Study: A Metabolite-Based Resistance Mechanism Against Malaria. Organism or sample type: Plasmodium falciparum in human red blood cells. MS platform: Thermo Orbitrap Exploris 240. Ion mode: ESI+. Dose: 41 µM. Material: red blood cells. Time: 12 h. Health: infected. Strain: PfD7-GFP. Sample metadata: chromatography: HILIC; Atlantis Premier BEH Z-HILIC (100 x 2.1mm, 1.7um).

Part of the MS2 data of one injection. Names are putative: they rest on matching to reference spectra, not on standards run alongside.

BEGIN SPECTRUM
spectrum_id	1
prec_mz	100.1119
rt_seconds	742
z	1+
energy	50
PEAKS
(42.9417 76)
(55.0543 237) [C4H7+ (loss of C2H7N)]
(83.0859 113) [C6H11+ (loss of NH3)]
(100.1120 999) [precursor]
END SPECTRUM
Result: Ion formula C6H14N+; adduct and structure open.

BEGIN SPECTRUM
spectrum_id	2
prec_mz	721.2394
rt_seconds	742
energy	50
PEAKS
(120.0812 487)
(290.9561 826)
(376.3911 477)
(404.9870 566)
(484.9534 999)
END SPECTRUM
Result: Unknown.

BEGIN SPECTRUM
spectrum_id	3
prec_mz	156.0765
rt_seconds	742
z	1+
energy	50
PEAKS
(68.0494 13) [C4H6N+ (loss of C2H4N2O2)]
(82.0525 34)
(83.0603 105) [C4H7N2+ (loss of C2H3NO2)]
(93.0447 62) [C5H5N2+ (loss of CH5NO2)]
(95.0602 72) [C5H7N2+ (loss of CH3NO2)]
(110.0712 999) [C5H8N3+ histidine immonium]
(156.0767 133) [precursor]
END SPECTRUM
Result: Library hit: histidine; C6H9N3O2; [M+H]+; NC(Cc1cnc[nH]1)C(=O)O. Class: Organic acids and derivatives > Carboxylic acids and derivatives.

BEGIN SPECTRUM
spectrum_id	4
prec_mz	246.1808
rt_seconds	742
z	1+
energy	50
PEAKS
(58.0651 415) [C3H8N+]
(59.0729 63)
(60.0808 78) [C3H10N+]
(82.0651 53) [C5H8N+]
(84.0807 136) [C5H10N+]
(85.0520 32)
(100.0756 999) [C5H10NO+]
(117.1021 657) [C5H13N2O+]
(118.0862 85) [C5H12NO2+]
(128.0709 35)
(169.0961 28)
(170.0811 21)
(187.1058 22)
(246.1811 652) [precursor]
END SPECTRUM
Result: Ion formula C11H24N3O3+; adduct and structure open. Likely class: Carboxylic acids and derivatives.
Candidates for C11H24N3O3 [M]+, with the chance of each: C[N+](C)(C)CC(=O)NCCCCC(N)C(=O)O 22%; C[N+](C)(C)CC(=O)NC(CCCCN)C(=O)O (in silico) 12%; none of these 66%

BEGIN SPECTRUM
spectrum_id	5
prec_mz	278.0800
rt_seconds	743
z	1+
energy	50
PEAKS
(60.0808 302) [C3H10N+]
(95.0602 999) [C5H7N2+]
(154.1343 194) [C8H16N3+]
(198.1234 324) [C9H16N3O2+ (loss of SO3)]
(278.0806 291) [precursor]
END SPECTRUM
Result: C9H16N3O5S+; most likely C9H16N3O5S as [M]+. No structure assigned. Likely class: Carboxylic acids and derivatives.
Candidates, with the chance of each: C[N+](C)(C)C(Cc1cnc(S(=O)(=O)O)[nH]1)C(=O)[O-] as [M]+ 15%; C[N+](C)(C)C(Cc1cn(S(=O)(=O)O)cn1)C(=O)O as [M]+ (in silico) 9%; none of these 76%

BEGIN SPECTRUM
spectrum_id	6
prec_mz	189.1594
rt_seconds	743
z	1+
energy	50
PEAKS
(55.8991 17)
(60.0807 279) [C3H10N+ protonated trimethylamine]
(67.0544 32) [C5H7+]
(84.0807 999) [C5H10N+]
(97.0848 19)
(130.0862 273) [C6H12NO2+ (loss of C3H9N)]
(144.1387 44) [C8H18NO+ (loss of CH3NO)]
(189.1598 150) [precursor]
END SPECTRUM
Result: Neutral formula C9H20N2O2 ([M+H]+); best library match Nepsilon,nepsilon,nepsilon-trimethyllysine, SMILES C[N+](C)(C)CCCCC(N)C(=O)[O-]. Belongs to Carboxylic acids and derivatives.

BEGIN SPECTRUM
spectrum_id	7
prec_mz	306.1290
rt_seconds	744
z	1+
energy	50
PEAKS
(58.0652 999) [C3H8N+]
(59.0170 262)
(74.0602 686) [C3H8NO+]
(84.0445 656) [C4H6NO+]
(91.1071 266)
(97.0543 276)
END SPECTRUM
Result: C11H20N3O7+; most likely C11H19N3O7 as [M+H]+. No structure assigned.

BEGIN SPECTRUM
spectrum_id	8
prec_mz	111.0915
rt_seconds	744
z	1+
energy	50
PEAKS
(42.0339 9) [C2H4N+ (loss of C4H7N)]
(62.9213 7)
(70.0651 202) [C4H8N+ (loss of C2H3N)]
(83.0596 8) [C4H7N2+ (loss of C2H4)]
(111.0916 999) [precursor]
END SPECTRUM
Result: Ion formula C6H11N2+; adduct and structure open.
